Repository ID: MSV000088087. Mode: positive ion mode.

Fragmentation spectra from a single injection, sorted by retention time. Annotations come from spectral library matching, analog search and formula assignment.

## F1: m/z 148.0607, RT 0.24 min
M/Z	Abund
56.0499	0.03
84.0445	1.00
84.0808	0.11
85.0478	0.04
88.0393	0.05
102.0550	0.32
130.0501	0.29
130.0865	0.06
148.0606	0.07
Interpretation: glutamic acid, C5H9NO4, [M+H]+, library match (level 2). SMILES C(CC(N)C(=O)O)C(=O)O No standard was run, so an isomer is possible.

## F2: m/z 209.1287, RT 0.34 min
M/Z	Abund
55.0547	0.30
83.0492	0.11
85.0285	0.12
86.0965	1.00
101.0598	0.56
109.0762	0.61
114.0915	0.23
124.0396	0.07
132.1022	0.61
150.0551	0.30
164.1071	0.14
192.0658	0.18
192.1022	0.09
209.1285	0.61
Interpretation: Best ion formula, uncertain: C11H17N2O2+.

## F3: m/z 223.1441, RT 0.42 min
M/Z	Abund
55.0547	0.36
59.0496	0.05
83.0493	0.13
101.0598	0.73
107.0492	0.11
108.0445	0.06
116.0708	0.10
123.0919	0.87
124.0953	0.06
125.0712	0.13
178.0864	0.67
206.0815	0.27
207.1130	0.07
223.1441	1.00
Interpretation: Composition C12H19N2O2+; not identified further.

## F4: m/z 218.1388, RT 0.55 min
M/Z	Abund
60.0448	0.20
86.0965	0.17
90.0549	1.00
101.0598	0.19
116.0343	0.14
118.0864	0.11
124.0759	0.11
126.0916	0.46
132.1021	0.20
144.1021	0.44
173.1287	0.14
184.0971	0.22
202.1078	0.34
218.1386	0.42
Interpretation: Peaks explained: 202.1078 C9H16NO4+, 184.0971 C9H14NO3+, 144.1021 C7H14NO2+, 126.0916 C7H12NO+, 90.0549 C3H8NO2+, 60.0448 C2H6NO+. Composition C10H20NO4+; not identified further. Class: Carboxylic acids and derivatives.

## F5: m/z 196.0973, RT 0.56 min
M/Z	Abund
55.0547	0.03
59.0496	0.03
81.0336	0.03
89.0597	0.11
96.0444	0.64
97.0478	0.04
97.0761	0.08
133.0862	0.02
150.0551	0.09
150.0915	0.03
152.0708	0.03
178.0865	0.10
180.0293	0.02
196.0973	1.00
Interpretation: Assigned ions: 178.0865 C10H12NO2+, 96.0444 C5H6NO+, 89.0597 C4H9O2+. Composition C10H14NO3+; not identified further.

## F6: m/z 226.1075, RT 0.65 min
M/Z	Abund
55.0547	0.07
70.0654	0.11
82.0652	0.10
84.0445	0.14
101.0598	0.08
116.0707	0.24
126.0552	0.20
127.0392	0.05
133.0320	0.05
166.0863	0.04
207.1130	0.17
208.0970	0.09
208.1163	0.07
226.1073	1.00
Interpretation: Composition C11H16NO4+; not identified further.

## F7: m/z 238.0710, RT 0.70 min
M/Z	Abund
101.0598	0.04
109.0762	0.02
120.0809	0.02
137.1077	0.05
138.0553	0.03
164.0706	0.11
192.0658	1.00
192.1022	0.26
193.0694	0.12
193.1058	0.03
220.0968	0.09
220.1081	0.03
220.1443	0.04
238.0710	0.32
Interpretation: C11H12NO5+; most likely C11H11NO5 as [M+H]+. No structure assigned.

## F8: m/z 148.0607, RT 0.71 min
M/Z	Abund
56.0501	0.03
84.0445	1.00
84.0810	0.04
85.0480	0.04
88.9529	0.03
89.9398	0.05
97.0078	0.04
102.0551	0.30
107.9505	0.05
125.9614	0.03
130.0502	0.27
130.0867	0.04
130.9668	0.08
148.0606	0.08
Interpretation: Level 3: C5H9NO4 | [M+H]+ | glutamic acid or isomer | NC(CCC(=O)O)C(=O)O. Compound class: Carboxylic acids and derivatives.

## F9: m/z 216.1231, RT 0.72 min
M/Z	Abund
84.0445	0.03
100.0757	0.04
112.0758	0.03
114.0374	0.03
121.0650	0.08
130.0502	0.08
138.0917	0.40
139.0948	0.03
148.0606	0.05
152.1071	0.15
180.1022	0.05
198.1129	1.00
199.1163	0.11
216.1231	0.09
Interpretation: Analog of swainsonine (OC1CN2CCCC(O)C2C1O); mass difference +42.0106, +C2H2O. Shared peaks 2, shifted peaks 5. Ion C10H18NO4+, neutral C10H17NO4. The formula is firmer than the structure.

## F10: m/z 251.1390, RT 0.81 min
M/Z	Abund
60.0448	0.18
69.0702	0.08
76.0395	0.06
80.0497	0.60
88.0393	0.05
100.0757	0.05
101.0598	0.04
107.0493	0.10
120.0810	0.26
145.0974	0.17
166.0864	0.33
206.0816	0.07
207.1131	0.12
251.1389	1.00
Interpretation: Fragments: 166.0864 C9H12NO2+, 120.0810 C8H10N+, 80.0497 C5H6N+, 60.0448 C2H6NO+. Composition C13H19N2O3+; not identified further. Class: Carboxylic acids and derivatives.

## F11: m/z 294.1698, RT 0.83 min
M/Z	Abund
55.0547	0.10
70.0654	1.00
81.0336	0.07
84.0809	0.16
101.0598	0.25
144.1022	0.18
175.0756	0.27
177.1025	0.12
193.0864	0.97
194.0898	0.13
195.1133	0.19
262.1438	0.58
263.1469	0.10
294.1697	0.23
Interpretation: Composition C16H24NO4+; not identified further.

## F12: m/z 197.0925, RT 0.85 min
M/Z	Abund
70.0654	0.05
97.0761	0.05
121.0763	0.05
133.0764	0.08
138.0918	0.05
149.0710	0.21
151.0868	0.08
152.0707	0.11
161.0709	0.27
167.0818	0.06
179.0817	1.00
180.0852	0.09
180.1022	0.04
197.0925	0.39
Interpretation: Composition C9H13N2O3+; not identified further.

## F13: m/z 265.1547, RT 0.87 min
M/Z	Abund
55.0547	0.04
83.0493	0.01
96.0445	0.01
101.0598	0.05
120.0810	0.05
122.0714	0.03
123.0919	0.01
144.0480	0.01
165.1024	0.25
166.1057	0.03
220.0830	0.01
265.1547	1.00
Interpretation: Composition C14H21N2O3+; not identified further.

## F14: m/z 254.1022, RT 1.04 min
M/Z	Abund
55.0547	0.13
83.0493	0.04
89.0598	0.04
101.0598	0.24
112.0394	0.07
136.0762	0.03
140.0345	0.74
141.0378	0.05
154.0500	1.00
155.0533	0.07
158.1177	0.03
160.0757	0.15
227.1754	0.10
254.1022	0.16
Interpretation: Composition C12H16NO5+; not identified further.

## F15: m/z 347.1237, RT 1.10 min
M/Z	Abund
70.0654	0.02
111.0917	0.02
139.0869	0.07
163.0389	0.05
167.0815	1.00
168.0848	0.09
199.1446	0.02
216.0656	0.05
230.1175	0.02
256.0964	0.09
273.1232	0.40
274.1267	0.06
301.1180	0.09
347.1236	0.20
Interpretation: C17H19N2O6+; most likely C17H18N2O6 as [M+H]+. No structure assigned.

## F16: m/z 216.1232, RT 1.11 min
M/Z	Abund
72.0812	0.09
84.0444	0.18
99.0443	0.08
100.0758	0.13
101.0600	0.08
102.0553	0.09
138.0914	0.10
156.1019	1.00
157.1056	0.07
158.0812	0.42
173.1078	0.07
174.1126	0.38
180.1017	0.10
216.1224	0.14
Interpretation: Assigned ions: 174.1126 C8H16NO3+, 158.0812 C7H12NO3+, 156.1019 C8H14NO2+, 84.0444 C4H6NO+. Composition C10H18NO4+; not identified further.

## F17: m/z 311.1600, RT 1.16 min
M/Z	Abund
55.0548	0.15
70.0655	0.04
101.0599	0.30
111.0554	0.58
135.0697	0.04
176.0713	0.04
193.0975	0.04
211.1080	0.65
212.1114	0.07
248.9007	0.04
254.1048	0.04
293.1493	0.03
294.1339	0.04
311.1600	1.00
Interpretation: Best ion formula, uncertain: C15H23N2O5+. May be an in-source fragment.

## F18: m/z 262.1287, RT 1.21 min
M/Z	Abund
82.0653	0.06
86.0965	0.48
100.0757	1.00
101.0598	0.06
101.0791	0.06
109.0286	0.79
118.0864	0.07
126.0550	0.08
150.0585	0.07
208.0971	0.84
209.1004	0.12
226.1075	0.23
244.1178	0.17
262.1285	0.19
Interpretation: C11H20NO6+; most likely C11H19NO6 as [M+H]+. No structure assigned.
Candidates for C11H19NO6 [M+H]+, with the chance of each: CC(O)(CC(=O)O)CC(=O)NCCCCC(=O)O (in silico) 0.14; not listed 0.86

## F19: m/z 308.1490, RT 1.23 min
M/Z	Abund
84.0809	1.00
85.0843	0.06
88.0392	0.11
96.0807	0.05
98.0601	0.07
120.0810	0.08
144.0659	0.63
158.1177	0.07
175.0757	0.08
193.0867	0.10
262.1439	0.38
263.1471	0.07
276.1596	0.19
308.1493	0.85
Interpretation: C16H22NO5+; most likely C16H21NO5 as [M+H]+. No structure assigned.

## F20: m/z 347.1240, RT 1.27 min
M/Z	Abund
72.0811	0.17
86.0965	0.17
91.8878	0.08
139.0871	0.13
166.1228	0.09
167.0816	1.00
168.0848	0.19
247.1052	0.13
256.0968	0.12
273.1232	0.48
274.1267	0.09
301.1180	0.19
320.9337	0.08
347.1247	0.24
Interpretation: C17H19N2O6+; most likely C17H18N2O6 as [M+H]+. No structure assigned.

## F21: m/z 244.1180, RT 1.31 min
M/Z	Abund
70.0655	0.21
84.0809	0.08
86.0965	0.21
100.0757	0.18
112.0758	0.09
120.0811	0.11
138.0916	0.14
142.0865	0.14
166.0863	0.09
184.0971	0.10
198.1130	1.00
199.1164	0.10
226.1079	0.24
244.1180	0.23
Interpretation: Peaks explained: 226.1079 C11H16NO4+, 198.1130 C10H16NO3+, 86.0965 C5H12N+. C11H18NO5+; most likely C11H17NO5 as [M+H]+. No structure assigned. Class: Carboxylic acids and derivatives.
Candidates for C11H17NO5 [M+H]+, with the chance of each: CC(C)C(NC(=O)CC=CCC(=O)O)C(=O)O (in silico) 0.11; not listed 0.89

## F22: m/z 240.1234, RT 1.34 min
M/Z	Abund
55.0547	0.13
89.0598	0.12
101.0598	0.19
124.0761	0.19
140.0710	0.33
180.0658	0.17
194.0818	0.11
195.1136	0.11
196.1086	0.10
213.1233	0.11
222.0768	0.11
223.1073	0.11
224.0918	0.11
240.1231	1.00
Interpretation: Assigned ions: 140.0710 C7H10NO2+, 101.0598 C5H9O2+. C12H18NO4+; most likely C12H17NO4 as [M+H]+. No structure assigned.

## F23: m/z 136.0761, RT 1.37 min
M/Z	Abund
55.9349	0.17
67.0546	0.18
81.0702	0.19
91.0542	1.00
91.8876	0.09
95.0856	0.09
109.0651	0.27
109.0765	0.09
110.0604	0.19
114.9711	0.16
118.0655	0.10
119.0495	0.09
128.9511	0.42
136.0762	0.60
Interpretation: Peaks explained: 109.0651 C7H9O+, 91.0542 C7H7+, 81.0702 C6H9+. Composition C8H10NO+; not identified further.

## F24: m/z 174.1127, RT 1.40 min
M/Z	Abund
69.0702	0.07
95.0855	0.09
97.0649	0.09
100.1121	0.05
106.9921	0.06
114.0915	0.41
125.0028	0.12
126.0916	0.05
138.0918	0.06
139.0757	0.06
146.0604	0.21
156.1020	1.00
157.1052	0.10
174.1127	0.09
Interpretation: C8H16NO3+; most likely C8H15NO3 as [M+H]+. No structure assigned.
Candidates for C8H15NO3 [M+H]+, with the chance of each: 8-amino-3-oxooctanoic acid, NCCCCCC(=O)CC(=O)O 0.10; not listed 0.90

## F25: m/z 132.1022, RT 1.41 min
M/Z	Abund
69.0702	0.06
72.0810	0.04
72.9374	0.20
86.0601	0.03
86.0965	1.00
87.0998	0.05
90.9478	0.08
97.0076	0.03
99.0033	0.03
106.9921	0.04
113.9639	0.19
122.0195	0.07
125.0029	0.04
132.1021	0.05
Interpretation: Main product ions: 86.0965 C5H12N+, 69.0702 C5H9+. C6H14NO2+; most likely C6H13NO2 as [M+H]+. No structure assigned. Class: Carboxylic acids and derivatives.
Candidates for C6H13NO2 [M+H]+, with the chance of each: Leucine, CC(C)CC(N)C(=O)O 0.29; Isoleucine, CCC(C)C(N)C(=O)O 0.12; Norleucine, CCCCC(N)C(=O)O 0.05; not listed 0.54

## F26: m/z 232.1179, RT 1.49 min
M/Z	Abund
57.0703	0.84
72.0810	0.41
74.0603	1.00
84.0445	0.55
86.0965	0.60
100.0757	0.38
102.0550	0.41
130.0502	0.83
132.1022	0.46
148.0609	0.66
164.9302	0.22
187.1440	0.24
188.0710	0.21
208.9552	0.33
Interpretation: C10H18NO5+; most likely C10H17NO5 as [M+H]+. No structure assigned. Class: Carboxylic acids and derivatives.
Candidates for C10H17NO5 [M+H]+, with the chance of each: CC(C)CC(=O)NC(CCC(=O)O)C(=O)O 0.14; 2-(2-methylbutanoylamino)pentanedioic acid, CCC(C)C(=O)NC(CCC(=O)O)C(=O)O 0.04; not listed 0.82

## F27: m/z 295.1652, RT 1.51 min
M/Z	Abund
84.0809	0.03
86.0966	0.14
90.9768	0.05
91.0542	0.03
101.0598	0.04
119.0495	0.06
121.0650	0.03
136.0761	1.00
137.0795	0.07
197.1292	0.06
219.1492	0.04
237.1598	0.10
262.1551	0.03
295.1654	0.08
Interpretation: [M+H]+ of C15H22N2O4. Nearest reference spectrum H-Tyr-Leu-OH, CC(C)CC(NC(=O)C(N)Cc1ccc(O)cc1)C(=O)O; the fit is partial, so an isomer is as likely. The spectrum does not separate it from H-Tyr-Ile-OH (CCC(C)C(NC(=O)C(N)Cc1ccc(O)cc1)C(=O)O). Class: Carboxylic acids and derivatives.

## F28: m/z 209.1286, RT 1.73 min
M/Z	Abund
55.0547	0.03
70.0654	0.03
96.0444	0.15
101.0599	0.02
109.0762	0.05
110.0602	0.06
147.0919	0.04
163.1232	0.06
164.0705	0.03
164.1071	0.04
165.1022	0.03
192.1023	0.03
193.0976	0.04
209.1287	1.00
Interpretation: Best ion formula, uncertain: C11H17N2O2+.

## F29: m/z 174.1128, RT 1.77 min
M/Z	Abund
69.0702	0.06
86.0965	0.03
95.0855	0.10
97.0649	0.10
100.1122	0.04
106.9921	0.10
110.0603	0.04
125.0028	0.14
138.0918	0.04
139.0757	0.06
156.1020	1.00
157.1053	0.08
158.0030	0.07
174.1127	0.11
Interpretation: C8H16NO3+; most likely C8H15NO3 as [M+H]+. No structure assigned.
Candidates for C8H15NO3 [M+H]+, with the chance of each: 8-amino-3-oxooctanoic acid, NCCCCCC(=O)CC(=O)O 0.10; not listed 0.90

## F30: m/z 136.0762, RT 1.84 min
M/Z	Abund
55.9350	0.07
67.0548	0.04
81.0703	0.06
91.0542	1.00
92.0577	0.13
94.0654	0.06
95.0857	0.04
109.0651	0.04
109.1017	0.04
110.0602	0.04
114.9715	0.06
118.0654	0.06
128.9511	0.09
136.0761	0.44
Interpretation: Composition C8H10NO+; not identified further. Class: Benzene and substituted derivatives.

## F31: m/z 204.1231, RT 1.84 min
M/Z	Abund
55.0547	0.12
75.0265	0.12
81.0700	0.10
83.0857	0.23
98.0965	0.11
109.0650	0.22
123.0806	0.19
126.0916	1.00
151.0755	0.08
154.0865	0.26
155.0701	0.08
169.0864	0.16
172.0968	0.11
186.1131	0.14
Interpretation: Composition C9H18NO4+; not identified further.

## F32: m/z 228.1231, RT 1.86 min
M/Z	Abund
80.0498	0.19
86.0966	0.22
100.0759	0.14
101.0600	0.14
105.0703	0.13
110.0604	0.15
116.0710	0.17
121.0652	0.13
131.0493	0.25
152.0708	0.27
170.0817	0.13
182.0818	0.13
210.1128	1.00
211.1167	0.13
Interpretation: Composition C11H18NO4+; not identified further.

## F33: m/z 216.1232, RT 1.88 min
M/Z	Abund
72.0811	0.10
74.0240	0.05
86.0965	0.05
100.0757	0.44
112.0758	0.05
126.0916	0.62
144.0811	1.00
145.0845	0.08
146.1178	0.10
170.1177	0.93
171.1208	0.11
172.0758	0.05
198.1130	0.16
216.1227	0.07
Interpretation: C10H18NO4+; most likely C10H17NO4 as [M+H]+. No structure assigned.
